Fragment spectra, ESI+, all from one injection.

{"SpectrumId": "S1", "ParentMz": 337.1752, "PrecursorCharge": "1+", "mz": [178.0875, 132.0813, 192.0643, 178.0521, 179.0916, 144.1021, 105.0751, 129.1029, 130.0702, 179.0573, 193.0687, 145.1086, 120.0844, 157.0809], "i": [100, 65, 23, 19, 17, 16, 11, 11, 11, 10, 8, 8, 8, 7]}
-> Ion C17H25N2O5+, likely [M+H]+ of C17H24N2O5; structure open. Class: Carboxylic acids and derivatives. Confidence 0.92. Observed at 2.9 min.
Assigned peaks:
- m/z 129.1029 C6H13N2O+
- m/z 132.0813 C9H10N+
- m/z 144.1021 C7H14NO2+ loss of C10H11NO3
- m/z 178.0875 C10H12NO2+ loss of C7H13NO3
Ranked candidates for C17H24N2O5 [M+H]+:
- CC(C)CC(NC(=O)C(Cc1ccccc1)NCC(=O)O)C(=O)O: 34%
- other: 66%

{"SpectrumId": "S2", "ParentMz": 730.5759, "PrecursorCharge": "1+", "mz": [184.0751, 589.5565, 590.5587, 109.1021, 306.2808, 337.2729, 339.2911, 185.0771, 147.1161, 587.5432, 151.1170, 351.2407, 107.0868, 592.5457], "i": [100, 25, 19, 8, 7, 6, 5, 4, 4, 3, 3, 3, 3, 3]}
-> Composition C41H81NO7P+; not identified further. Confidence 0.99. Observed at 8.8 min.
Assigned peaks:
- m/z 109.1021 C8H13+
- m/z 184.0751 C5H15NO4P+
- m/z 306.2808 C20H36NO+
- m/z 339.2911 C21H39O3+
- m/z 589.5565 C39H73O3+ loss of C2H8NO4P

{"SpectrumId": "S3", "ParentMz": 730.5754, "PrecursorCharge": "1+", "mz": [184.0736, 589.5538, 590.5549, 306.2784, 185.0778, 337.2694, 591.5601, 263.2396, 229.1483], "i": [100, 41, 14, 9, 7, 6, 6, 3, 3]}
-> Composition C41H81NO7P+; not identified further. Confidence 0.99. Observed at 8.2 min.
Assigned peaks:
- m/z 184.0736 C5H15NO4P+

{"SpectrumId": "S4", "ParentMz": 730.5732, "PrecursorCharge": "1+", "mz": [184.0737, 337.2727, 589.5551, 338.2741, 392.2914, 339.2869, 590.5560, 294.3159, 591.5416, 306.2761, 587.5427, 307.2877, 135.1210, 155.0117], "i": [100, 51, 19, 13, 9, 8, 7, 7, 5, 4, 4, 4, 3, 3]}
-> Composition C41H81NO7P+; not identified further. Confidence 1.00. Observed at 12.2 min.
Assigned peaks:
- m/z 184.0737 C5H15NO4P+
- m/z 294.3159 C20H40N+
- m/z 589.5551 C39H73O3+ loss of C2H8NO4P
- m/z 591.5416 C38H71O4+ loss of C3H10NO3P

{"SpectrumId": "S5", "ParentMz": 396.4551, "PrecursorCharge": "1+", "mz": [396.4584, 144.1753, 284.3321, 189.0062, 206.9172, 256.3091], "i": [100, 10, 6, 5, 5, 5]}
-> Composition C27H58N+; not identified further. Confidence 0.98. Observed at 10.5 min.
Assigned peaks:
- m/z 144.1753 C9H22N+
- m/z 284.3321 C19H42N+ loss of C8H16
- m/z 396.4584 C27H58N+ (precursor)
Ranked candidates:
- N-methyl-N-octyloctadecan-1-amine, CCCCCCCCCCCCCCCCCCN(C)CCCCCCCC as [M+H]+: 14%
- trioctyl(propyl)azanium, CCCCCCCC[N+](CCC)(CCCCCCCC)CCCCCCCC as [M]+: 5%
- other: 81%

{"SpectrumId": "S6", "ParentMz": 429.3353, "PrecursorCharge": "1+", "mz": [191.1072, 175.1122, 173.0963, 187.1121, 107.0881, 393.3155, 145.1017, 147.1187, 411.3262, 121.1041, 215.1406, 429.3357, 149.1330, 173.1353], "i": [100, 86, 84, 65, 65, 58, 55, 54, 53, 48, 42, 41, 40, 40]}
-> Ion C28H45O3+, likely [M+H]+ of C28H44O3; structure open. Class: Steroids and steroid derivatives. Confidence 0.77. Observed at 8.1 min.
Assigned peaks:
- m/z 145.1017 C11H13+
- m/z 147.1187 C11H15+
- m/z 149.1330 C11H17+
- m/z 173.0963 C12H13O+
- m/z 175.1122 C12H15O+
- m/z 187.1121 C13H15O+
- m/z 191.1072 C12H15O2+
- m/z 393.3155 C28H41O+ loss of 2 H2O
- m/z 411.3262 C28H43O2+ loss of H2O
- m/z 429.3357 C28H45O3+ (precursor)
Ranked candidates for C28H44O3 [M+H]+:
- Ergosterol peroxide, CC(C)C(C)C=CC(C)C1CCC2C1(C)CCC1C23C=CC2(CC(O)CCC12C)OO3: 30%
- CC(C)CC=CC(C)C1CCC2C1(C)CCC1C23C=CC2(CC(C)(O)CCC12C)OO3: 9%
- CC(C)C(C)C=CC(C)C1CCC2(C)C1CCC1C3(C)CCC(O)CC34C=CC12OO4: 4%
- other: 57%

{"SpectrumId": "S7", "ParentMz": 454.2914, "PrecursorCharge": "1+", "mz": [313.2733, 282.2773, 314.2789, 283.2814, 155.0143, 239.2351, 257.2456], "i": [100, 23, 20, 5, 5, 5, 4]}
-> Level 3: LPE 16:0 | C21H44NO7P | [M+H]+. Observed at 6.0 min.
Assigned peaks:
- m/z 313.2733 C19H37O3+ loss of C2H8NO4P

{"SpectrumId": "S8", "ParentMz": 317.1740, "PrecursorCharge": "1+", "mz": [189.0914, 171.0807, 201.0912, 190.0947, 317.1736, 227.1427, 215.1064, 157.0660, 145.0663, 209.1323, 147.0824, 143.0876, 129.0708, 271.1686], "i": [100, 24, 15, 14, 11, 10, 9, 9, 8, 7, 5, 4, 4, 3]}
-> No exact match. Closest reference: 1,4a-dimethyl-9-oxo-7-propan-2-yl-3,4,10,10a-tetrahydro-2H-phenanthrene-1-carboxylic acid, CC(C)c1ccc2c(c1)C(=O)CC1C(C)(C(=O)O)CCCC21C ([M+H]+ 315.1955), shifted by +1.9793 (+O -CH2). 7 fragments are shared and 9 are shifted. Formula C19H24O4, [M+H]+. The formula is firmer than the structure. Observed at 4.4 min.
Assigned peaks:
- m/z 145.0663 C10H9O+ loss of C9H16O3
- m/z 157.0660 C11H9O+ loss of C8H16O3
- m/z 171.0807 C12H11O+ loss of C7H14O3
- m/z 189.0914 C12H13O2+ loss of C7H12O2
- m/z 201.0912 C13H13O2+ loss of C6H12O2
- m/z 209.1323 C16H17+ loss of C3H8O4
- m/z 215.1064 C14H15O2+ loss of C5H10O2
- m/z 227.1427 C16H19O+ loss of C3H6O3
- m/z 317.1736 C19H25O4+ (precursor)

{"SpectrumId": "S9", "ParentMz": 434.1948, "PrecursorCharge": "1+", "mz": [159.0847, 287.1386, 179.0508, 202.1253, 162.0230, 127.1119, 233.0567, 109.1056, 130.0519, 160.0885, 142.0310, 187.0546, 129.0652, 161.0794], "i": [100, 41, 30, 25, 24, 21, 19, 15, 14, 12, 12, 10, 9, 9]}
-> Ion C18H32N3O7S+, likely [M+H]+ of C18H31N3O7S; structure open. Confidence 0.95. Observed at 3.4 min.
Assigned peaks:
- m/z 127.1119 C8H15O+
- m/z 159.0847 C8H15OS+
- m/z 162.0230 C5H8NO3S+
- m/z 179.0508 C13H7O+
- m/z 233.0567 C11H9N2O4+
Ranked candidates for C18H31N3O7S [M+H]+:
- CCCCCC(=O)CCSCC(NC(=O)CCC(N)C(=O)O)C(=O)NCC(=O)O (in silico): 20%
- other: 80%

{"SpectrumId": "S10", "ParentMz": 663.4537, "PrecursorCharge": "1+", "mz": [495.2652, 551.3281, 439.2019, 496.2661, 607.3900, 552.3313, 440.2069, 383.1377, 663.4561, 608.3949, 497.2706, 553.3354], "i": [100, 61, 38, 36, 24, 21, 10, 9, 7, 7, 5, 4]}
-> Putatively Tris(2,4-di-tert-butylphenyl)phosphate (C42H63O4P, [M+H]+): c1(OP(=O)(Oc2ccc(C(C)(C)C)cc2C(C)(C)C)Oc2ccc(C(C)(C)C)cc2C(C)(C)C)ccc(C(C)(C)C)cc1C(C)(C)C. Observed at 10.2 min.
Assigned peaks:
- m/z 495.2652 C30H40O4P+ loss of C12H24
- m/z 551.3281 C34H48O4P+ loss of C8H16
- m/z 663.4561 C42H64O4P+ (precursor)

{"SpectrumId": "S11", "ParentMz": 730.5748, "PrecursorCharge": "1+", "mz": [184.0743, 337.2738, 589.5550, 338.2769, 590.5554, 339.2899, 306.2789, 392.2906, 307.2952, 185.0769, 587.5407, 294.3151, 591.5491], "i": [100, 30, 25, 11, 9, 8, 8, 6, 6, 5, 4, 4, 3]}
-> Composition C41H81NO7P+; not identified further. Confidence 0.99. Observed at 12.2 min.
Assigned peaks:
- m/z 184.0743 C5H15NO4P+
- m/z 294.3151 C20H40N+
- m/z 306.2789 C20H36NO+
- m/z 337.2738 C21H37O3+
- m/z 339.2899 C21H39O3+
- m/z 587.5407 C39H71O3+ loss of C2H10NO4P
- m/z 589.5550 C39H73O3+ loss of C2H8NO4P

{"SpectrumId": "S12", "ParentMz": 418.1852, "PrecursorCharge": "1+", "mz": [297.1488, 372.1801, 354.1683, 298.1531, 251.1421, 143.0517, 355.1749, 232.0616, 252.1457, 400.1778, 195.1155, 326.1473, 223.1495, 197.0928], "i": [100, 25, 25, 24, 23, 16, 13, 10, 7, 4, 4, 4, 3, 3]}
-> Ion C22H28NO7+, likely [M+H]+ of C22H27NO7; structure open. Confidence 0.91. Observed at 3.9 min.
Assigned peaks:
- m/z 232.0616 C12H10NO4+ loss of C10H18O3
- m/z 297.1488 C19H21O3+ loss of C3H7NO4
- m/z 354.1683 C18H26O7+•
- m/z 372.1801 C21H26NO5+ loss of CH2O2

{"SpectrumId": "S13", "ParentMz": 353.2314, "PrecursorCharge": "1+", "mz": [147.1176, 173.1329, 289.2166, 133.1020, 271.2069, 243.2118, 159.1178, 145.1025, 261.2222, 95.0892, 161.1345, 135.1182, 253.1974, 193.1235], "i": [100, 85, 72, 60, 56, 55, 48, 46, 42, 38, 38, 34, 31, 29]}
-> Composition C20H33O5+; not identified further. Confidence 1.00. Observed at 4.1 min.
Assigned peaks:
- m/z 133.1020 C10H13+
- m/z 135.1182 C10H15+
- m/z 145.1025 C11H13+
- m/z 147.1176 C11H15+
- m/z 159.1178 C12H15+ loss of C8H18O5
- m/z 173.1329 C13H17+ loss of C7H16O5
- m/z 193.1235 C12H17O2+ loss of C8H16O3
- m/z 243.2118 C18H27+ loss of C2H6O5
- m/z 253.1974 C19H25+ loss of CH8O5
- m/z 261.2222 C18H29O+ loss of C2H4O4
- m/z 271.2069 C19H27O+ loss of CH6O4
- m/z 289.2166 C19H29O2+ loss of CH2O2 + H2O

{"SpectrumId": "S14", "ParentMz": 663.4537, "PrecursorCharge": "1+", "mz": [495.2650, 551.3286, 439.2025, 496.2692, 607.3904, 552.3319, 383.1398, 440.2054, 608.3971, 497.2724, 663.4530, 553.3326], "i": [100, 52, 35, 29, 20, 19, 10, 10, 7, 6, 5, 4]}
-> Tris(2,4-di-tert-butylphenyl)phosphate, C42H63O4P, [M+H]+, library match (level 2). SMILES P(=O)(Oc1ccc(C(C)(C)C)cc1C(C)(C)C)(Oc1ccc(C(C)(C)C)cc1C(C)(C)C)Oc1ccc(C(C)(C)C)cc1C(C)(C)C. Observed at 10.3 min.
Assigned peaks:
- m/z 439.2025 C26H32O4P+
- m/z 495.2650 C30H40O4P+ loss of C12H24
- m/z 551.3286 C34H48O4P+ loss of C8H16
- m/z 607.3904 C38H56O4P+ loss of C4H8
- m/z 663.4530 C42H64O4P+ (precursor)

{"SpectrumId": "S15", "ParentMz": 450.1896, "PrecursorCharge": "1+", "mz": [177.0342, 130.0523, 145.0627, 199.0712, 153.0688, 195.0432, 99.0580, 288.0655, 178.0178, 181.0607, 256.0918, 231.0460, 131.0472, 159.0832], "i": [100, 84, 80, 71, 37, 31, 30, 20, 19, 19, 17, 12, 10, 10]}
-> Ion C18H32N3O8S+, likely [M+H]+ of C18H31N3O8S; structure open. Class: Carboxylic acids and derivatives. Confidence 0.98. Observed at 2.9 min.
Assigned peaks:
- m/z 130.0523 C8H6N2+•
- m/z 178.0178 C5H8NO4S+
- m/z 181.0607 C8H9N2O3+
- m/z 199.0712 C8H11N2O4+
- m/z 288.0655 C10H14N3O5S+ loss of C8H18O3

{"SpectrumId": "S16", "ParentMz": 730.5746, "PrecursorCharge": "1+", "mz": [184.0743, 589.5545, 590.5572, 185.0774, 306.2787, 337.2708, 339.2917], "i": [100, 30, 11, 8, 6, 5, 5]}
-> Composition C41H81NO7P+; not identified further. Confidence 0.99. Observed at 8.8 min.
Assigned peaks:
- m/z 184.0743 C5H15NO4P+
- m/z 306.2787 C20H36NO+
- m/z 339.2917 C21H39O3+
- m/z 589.5545 C39H73O3+ loss of C2H8NO4P

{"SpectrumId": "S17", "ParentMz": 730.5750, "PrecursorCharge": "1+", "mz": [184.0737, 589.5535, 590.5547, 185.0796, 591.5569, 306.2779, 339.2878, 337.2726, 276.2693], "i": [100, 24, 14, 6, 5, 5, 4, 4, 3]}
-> Composition C41H81NO7P+; not identified further. Confidence 0.99. Observed at 8.8 min.
Assigned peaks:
- m/z 184.0737 C5H15NO4P+
- m/z 590.5547 C38H72NO3+ loss of C3H9O4P

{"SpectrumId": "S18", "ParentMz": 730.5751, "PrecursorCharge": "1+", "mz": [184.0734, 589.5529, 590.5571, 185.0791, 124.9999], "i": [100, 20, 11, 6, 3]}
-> Composition C41H81NO7P+; not identified further. Confidence 0.99. Observed at 8.8 min.
Assigned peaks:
- m/z 184.0734 C5H15NO4P+

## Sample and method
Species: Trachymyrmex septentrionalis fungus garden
Instrument: maXis
This injection: material: fungus garden; treatment: PBS control; time: day 2; extract: dichloromethane:methanol 2:1
Project: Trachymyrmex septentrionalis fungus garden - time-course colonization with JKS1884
